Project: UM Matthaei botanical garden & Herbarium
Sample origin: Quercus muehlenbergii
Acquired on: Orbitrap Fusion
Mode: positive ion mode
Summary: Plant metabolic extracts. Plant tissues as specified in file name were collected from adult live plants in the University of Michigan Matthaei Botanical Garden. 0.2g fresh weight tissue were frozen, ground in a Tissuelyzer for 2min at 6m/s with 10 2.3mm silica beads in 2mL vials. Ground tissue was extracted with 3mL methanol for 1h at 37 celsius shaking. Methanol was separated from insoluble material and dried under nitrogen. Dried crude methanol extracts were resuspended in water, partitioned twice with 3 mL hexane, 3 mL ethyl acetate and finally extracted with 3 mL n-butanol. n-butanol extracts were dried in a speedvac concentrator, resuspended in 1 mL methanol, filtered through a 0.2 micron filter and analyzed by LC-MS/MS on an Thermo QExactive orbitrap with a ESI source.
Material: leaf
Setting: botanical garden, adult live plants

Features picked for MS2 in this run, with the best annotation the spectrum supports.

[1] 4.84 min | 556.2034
	(57.0343,32)
	(61.0292,32)
	(69.0342,60) <C4H5O+>
	(73.0291,203) <C3H5O2+>
	(85.0290,279) <C4H5O2+>
	(91.0548,1000) <C7H7+>
	(97.0289,234) <C5H5O2+>
	(109.0290,30)
	(115.0393,181) <C5H7O3+>
	(127.0392,160) <C6H7O3+>
	(133.0497,247) <C5H9O4+>
	(145.0496,242) <C6H9O4+>
	(163.0602,51) <C6H11O5+>
	(167.0340,34)
	(223.0603,26)
	(233.0443,55) <C12H9O5+>
	(241.0703,38)
	(245.0809,104) <C14H13O4+>
	(251.0534,36)
	(259.0812,31)
	(269.0842,48)
	(293.0814,51) <C18H13O4+>
	(311.0917,69)
	(323.0916,177)
	(341.1022,100)
	(353.1020,29)
	(359.1127,101) <C19H19O7+>
	(556.2103,25)
-> Likely formula C25H30O13 ([M+NH4]+, ion C25H34NO13+). (p = 0.96).
Candidates for C25H30O13 [M+NH4]+, with the chance of each: O=C(OCc1ccccc1)c1cc(O)ccc1OC1OC(COC2OCC(O)C(O)C2O)C(O)C(O)C1O (in silico) (8%) | O=C(OCc1ccccc1)c1c(O)cccc1OC1OC(COC2OCC(O)C(O)C2O)C(O)C(O)C1O (in silico) (5%) | O=C(OCc1ccccc1)c1ccc(OC2OC(COC3OCC(O)C(O)C3O)C(O)C(O)C2O)cc1O (4%) | none of these (83%)

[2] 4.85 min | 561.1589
	(229.0683,8)
	(249.0526,34) <C14H10NaO3+>
	(267.0638,22) <C14H12NaO4+>
	(317.0845,333) <C11H18NaO9+>
	(321.0578,28) <C13H14NaO8+>
	(335.0950,141) <C11H20NaO10+>
	(429.1139,8)
	(453.1008,90) <C18H22NaO12+>
	(517.1689,57) <C24H30NaO11+>
	(561.1587,1000) <C25H30NaO13+ (precursor)>
-> Likely formula C25H30O13 ([M+Na]+, ion C25H30NaO13+). (p = 0.99).
Candidates for C25H30O13 [M+Na]+, with the chance of each: O=C(OCc1ccccc1)c1c(O)cccc1OC1OC(COC2OCC(O)C(O)C2O)C(O)C(O)C1O (in silico) (15%) | O=C(OCc1ccccc1)c1c(O)cccc1OC1OC(COC2OCC(O)(CO)C2O)C(O)C(O)C1O (8%) | none of these (77%)

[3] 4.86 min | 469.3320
	(83.0498,629)
	(95.0860,335) <C7H11+>
	(107.0860,224) <C8H11+>
	(109.1014,190) <C8H13+>
	(119.0858,434) <C9H11+>
	(121.1014,233) <C9H13+>
	(135.1168,206) <C10H15+>
	(145.1015,240) <C11H13+>
	(147.1170,399) <C11H15+>
	(149.1326,178) <C11H17+>
	(159.1169,322) <C12H15+>
	(161.1325,442) <C12H17+>
	(173.1328,273) <C13H17+>
	(175.1483,256) <C13H19+>
	(177.1638,220) <C13H21+>
	(187.1480,322) <C14H19+>
	(189.1638,306) <C14H21+>
	(199.1485,291) <C15H19+>
	(201.1639,623) <C15H21+>
	(203.1794,229) <C15H23+>
	(205.1588,767) <C14H21O+>
	(217.1588,445) <C15H21O+>
	(219.1743,463) <C15H23O+>
	(405.3162,371) <C29H41O+>
	(411.2893,239)
	(423.3261,419) <C29H43O2+>
	(451.3241,209)
	(469.3318,1000) <C30H45O4+ (precursor)>
-> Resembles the [M+H-H2O]+ spectrum of Asiatic Acid (CC1CCC2(C(=O)O)CCC3(C)C(=CCC4C5(C)CC(O)C(O)C(C)(CO)C5CCC43C)C2C1C, m/z 471.3469); the precursor differs by -H2. Ion formula C30H45O4+. The formula is firmer than the structure.

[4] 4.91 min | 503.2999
	(81.0706,92) <C6H9+>
	(91.0547,113) <C7H7+>
	(95.0860,111) <C7H11+>
	(99.0809,187) <C6H11O+>
	(107.0860,152) <C8H11+>
	(109.1015,142) <C8H13+>
	(121.1015,116) <C9H13+>
	(127.0390,96) <C6H7O3+>
	(133.1011,120) <C10H13+>
	(135.1170,122) <C10H15+>
	(137.0598,242) <C8H9O2+>
	(147.1173,119) <C11H15+>
	(163.0757,107) <C10H11O2+>
	(173.1322,96) <C13H17+>
	(253.1593,401) <C18H21O+>
	(269.1541,263) <C18H21O2+>
	(271.1696,1000) <C18H23O2+>
	(287.0552,111)
	(317.1752,736) <C19H25O4+>
	(333.1848,145)
	(349.2134,120)
	(391.2654,138) <C27H35O2+>
	(403.2621,335) <C28H35O2+>
	(421.2732,577) <C28H37O3+>
	(439.2838,273) <C28H39O4+>
	(457.2133,212)
	(457.2954,664) <C28H41O5+>
	(467.2806,247) <C29H39O5+>
-> Best ion formula, uncertain: C29H43O7+. (p = 0.80)

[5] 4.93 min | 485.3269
	(95.0860,140) <C7H11+>
	(107.0860,123) <C8H11+>
	(119.0858,204) <C9H11+>
	(121.1015,140) <C9H13+>
	(133.1012,160) <C10H13+>
	(145.1012,170) <C11H13+>
	(147.1171,190) <C11H15+>
	(159.1170,169) <C12H15+>
	(161.1326,174) <C12H17+>
	(173.1328,194) <C13H17+>
	(175.1482,200) <C13H19+>
	(185.1329,177) <C14H17+>
	(187.1482,393) <C14H19+>
	(189.1638,122) <C14H21+>
	(199.1484,224) <C15H19+>
	(201.1638,350) <C15H21+>
	(203.1433,320) <C14H19O+>
	(213.1644,133) <C16H21+>
	(217.1586,233) <C15H21O+>
	(221.1534,185)
	(233.1539,128) <C15H21O2+>
	(249.1484,474)
	(309.0374,221)
	(403.2993,194) <C29H39O+>
	(421.3104,340) <C29H41O2+>
	(449.3059,167) <C30H41O3+>
	(467.3174,210) <C30H43O4+>
	(485.3262,1000) <C30H45O5+ (precursor)>
-> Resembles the [M+H]+ spectrum of a known compound (C=C(C)C1CCC2(C(=O)O)CCC3(C)C(CCC4C5(C)CCC(=O)C(C)(C)C5C(O)CC43C)C12, m/z 471.3469); the precursor differs by +O -H2. Ion C30H45O5+, neutral C30H44O5. The formula is firmer than the structure.

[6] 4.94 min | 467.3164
	(83.0499,114) <C5H7O+>
	(95.0862,113) <C7H11+>
	(107.0859,159) <C8H11+>
	(119.0859,179) <C9H11+>
	(121.1014,103) <C9H13+>
	(133.1014,110) <C10H13+>
	(145.1015,115) <C11H13+>
	(147.1167,125) <C11H15+>
	(159.1168,154) <C12H15+>
	(161.1327,141) <C12H17+>
	(167.0703,558) <C9H11O3+>
	(173.1325,164) <C13H17+>
	(175.1480,168) <C13H19+>
	(185.1324,228) <C14H17+>
	(187.1485,211) <C14H19+>
	(199.1485,180) <C15H19+>
	(201.1638,304) <C15H21+>
	(203.1432,349) <C14H19O+>
	(215.1436,121) <C15H19O+>
	(217.1589,108) <C15H21O+>
	(231.1382,134) <C15H19O2+>
	(247.1330,262) <C15H19O3+>
	(247.1697,94) <C16H23O2+>
	(249.1487,301) <C15H21O3+>
	(403.2999,280) <C29H39O+>
	(421.3105,433) <C29H41O2+>
	(449.3056,332) <C30H41O3+>
	(467.3163,1000) <C30H43O4+ (precursor)>
-> Composition C30H43O4+; not identified further. (p = 0.99)

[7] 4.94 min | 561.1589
	(234.0865,10)
	(249.0527,48) <C14H10NaO3+>
	(267.0634,37) <C14H12NaO4+>
	(317.0845,404) <C11H18NaO9+>
	(321.0569,15)
	(335.0950,143) <C11H20NaO10+>
	(431.1692,34)
	(453.1010,105)
	(517.1680,64) <C24H30NaO11+>
	(561.1579,1000) <C25H30NaO13+ (precursor)>
-> Likely formula C25H30O13 ([M+Na]+, ion C25H30NaO13+). (p = 0.99).
Candidates for C25H30O13 [M+Na]+, with the chance of each: O=C(OCc1ccccc1)c1c(O)cccc1OC1OC(COC2OCC(O)C(O)C2O)C(O)C(O)C1O (in silico) (15%) | O=C(OCc1ccccc1)c1c(O)cccc1OC1OC(COC2OCC(O)(CO)C2O)C(O)C(O)C1O (8%) | none of these (77%)

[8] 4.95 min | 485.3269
	(69.0343,100)
	(99.0445,152)
	(107.0860,101) <C8H11+>
	(119.0858,201) <C9H11+>
	(121.1014,148) <C9H13+>
	(133.1013,120) <C10H13+>
	(145.1013,109) <C11H13+>
	(147.1170,112) <C11H15+>
	(149.1326,103) <C11H17+>
	(159.1170,130) <C12H15+>
	(161.1326,232) <C12H17+>
	(173.1328,145) <C13H17+>
	(175.1483,140) <C13H19+>
	(185.1328,197) <C14H17+>
	(187.1483,317) <C14H19+>
	(189.1639,137) <C14H21+>
	(199.1484,216) <C15H19+>
	(201.1640,254) <C15H21+>
	(203.1433,241) <C14H19O+>
	(213.1639,114) <C16H21+>
	(217.1588,243) <C15H21O+>
	(245.1538,103) <C16H21O2+>
	(249.1485,273)
	(403.2996,154) <C29H39O+>
	(421.3108,221) <C29H41O2+>
	(449.3060,137) <C30H41O3+>
	(467.3168,169) <C30H43O4+>
	(485.3266,1000) <C30H45O5+ (precursor)>
-> Level 3: related to the [M+H]+ ion of a known compound, C=C(C)C1CCC2(C(=O)O)CCC3(C)C(CCC4C5(C)CCC(=O)C(C)(C)C5C(O)CC43C)C12, with +O -H2 (+13.9793 Da). Formula C30H44O5, [M+H]+. Suggests CH2 oxidized to a carbonyl. Treat the relationship as a lead only.

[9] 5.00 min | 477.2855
	(97.1015,63) <C7H13+>
	(107.0858,50) <C8H11+>
	(109.1014,40) <C8H13+>
	(125.0962,128) <C8H13O+>
	(147.1169,35)
	(153.0911,72) <C9H13O2+>
	(171.1016,46) <C9H15O3+>
	(175.1117,38)
	(189.1124,243) <C9H17O4+>
	(193.1224,111) <C12H17O2+>
	(215.1429,54) <C15H19O+>
	(227.1256,51)
	(233.1533,103) <C15H21O2+>
	(235.1329,41) <C14H19O3+>
	(241.1428,74) <C13H21O4+>
	(267.1596,50) <C15H23O4+>
	(273.1486,144) <C17H21O3+>
	(291.1591,50) <C17H23O4+>
	(301.0702,59)
	(339.2316,73) <C23H31O2+>
	(349.2162,221) <C24H29O2+>
	(357.2421,97) <C23H33O3+>
	(367.2267,571) <C24H31O3+>
	(385.2373,1000) <C24H33O4+>
	(403.2479,280) <C24H35O5+>
	(441.2644,89) <C27H37O5+>
	(459.2741,948) <C27H39O6+>
	(477.2851,734) <C27H41O7+ (precursor)>
-> Composition C27H41O7+; not identified further. (p = 0.99)

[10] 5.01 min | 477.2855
	(97.1016,116) <C7H13+>
	(107.0495,54) <C7H7O+>
	(107.0860,88) <C8H11+>
	(109.1015,65) <C8H13+>
	(121.1017,54) <C9H13+>
	(125.0963,230) <C8H13O+>
	(153.0912,62) <C9H13O2+>
	(171.1015,68) <C9H15O3+>
	(189.1123,264) <C9H17O4+>
	(193.1225,115) <C12H17O2+>
	(215.1434,73) <C15H19O+>
	(217.1227,57) <C14H17O2+>
	(219.1382,53) <C14H19O2+>
	(227.1263,55)
	(233.1538,145) <C15H21O2+>
	(241.1429,67) <C13H21O4+>
	(273.1487,202) <C17H21O3+>
	(291.1603,61) <C17H23O4+>
	(301.0706,90)
	(339.2320,115) <C23H31O2+>
	(349.2157,193) <C24H29O2+>
	(357.2424,109) <C23H33O3+>
	(367.2271,601) <C24H31O3+>
	(385.2374,1000) <C24H33O4+>
	(403.2483,266) <C24H35O5+>
	(441.2645,103) <C27H37O5+>
	(459.2744,614) <C27H39O6+>
	(477.2854,426) <C27H41O7+ (precursor)>
-> Composition C27H41O7+; not identified further. (p = 0.99)

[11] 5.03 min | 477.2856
	(67.0551,52) <C5H7+>
	(95.0859,52) <C7H11+>
	(97.1017,92) <C7H13+>
	(107.0493,52) <C7H7O+>
	(107.0860,87) <C8H11+>
	(109.1016,52) <C8H13+>
	(125.0964,195) <C8H13O+>
	(147.1171,54) <C11H15+>
	(153.0913,70) <C9H13O2+>
	(167.0703,61) <C9H11O3+>
	(171.1017,59) <C9H15O3+>
	(189.1124,264) <C9H17O4+>
	(193.1225,117) <C12H17O2+>
	(215.1435,83) <C15H19O+>
	(227.1265,55)
	(233.1538,129) <C15H21O2+>
	(241.1425,71) <C13H21O4+>
	(273.1486,191) <C17H21O3+>
	(301.0708,117)
	(339.2313,102) <C23H31O2+>
	(349.2169,204) <C24H29O2+>
	(357.2429,106) <C23H33O3+>
	(367.2270,562) <C24H31O3+>
	(385.2376,1000) <C24H33O4+>
	(403.2480,226) <C24H35O5+>
	(441.2611,80)
	(459.2740,604) <C27H39O6+>
	(477.2852,415) <C27H41O7+ (precursor)>
-> Composition C27H41O7+; not identified further. (p = 0.99)

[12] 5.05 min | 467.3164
	(83.0498,267) <C5H7O+>
	(95.0861,275) <C7H11+>
	(99.0810,271) <C6H11O+>
	(107.0859,604) <C8H11+>
	(109.1016,154) <C8H13+>
	(119.0860,225) <C9H11+>
	(121.1016,183) <C9H13+>
	(133.1013,167) <C10H13+>
	(145.1012,262) <C11H13+>
	(147.1170,269) <C11H15+>
	(159.1172,216) <C12H15+>
	(161.1324,184) <C12H17+>
	(167.0702,314) <C9H11O3+>
	(169.1014,233) <C13H13+>
	(173.1325,229) <C13H17+>
	(185.1327,252) <C14H17+>
	(187.1481,253) <C14H19+>
	(199.1483,179) <C15H19+>
	(201.1641,270) <C15H21+>
	(229.1586,181) <C16H21O+>
	(281.1900,158) <C20H25O+>
	(349.2533,247) <C25H33O+>
	(363.2687,280) <C26H35O+>
	(403.3007,390) <C29H39O+>
	(409.2727,303) <C27H37O3+>
	(421.3107,1000) <C29H41O2+>
	(449.3077,339) <C30H41O3+>
	(467.3171,771) <C30H43O4+ (precursor)>
-> Composition C30H43O4+; not identified further. (p = 1.00)
